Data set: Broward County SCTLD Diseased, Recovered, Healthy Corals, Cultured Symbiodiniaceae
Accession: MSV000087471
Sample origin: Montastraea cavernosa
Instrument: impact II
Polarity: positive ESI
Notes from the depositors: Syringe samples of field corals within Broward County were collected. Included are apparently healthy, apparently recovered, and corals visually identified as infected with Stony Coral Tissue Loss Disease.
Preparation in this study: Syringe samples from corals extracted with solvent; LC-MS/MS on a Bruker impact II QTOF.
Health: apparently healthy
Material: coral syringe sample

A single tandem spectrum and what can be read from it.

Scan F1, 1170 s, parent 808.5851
#1 808.582: I = 115 C46H83NO8P+ precursor
#2 790.572: I = 55 C46H81NO7P+
#3 415.115: I = 32
#4 383.088: I = 92 C17H20O8P+
#5 184.073: I = 1000 C5H15NO4P+
#6 86.096: I = 38

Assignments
F1 (808.5851): PC 38:5, C46H82NO8P, [M+H]+; phosphatidylcholine by its class-specific fragments.
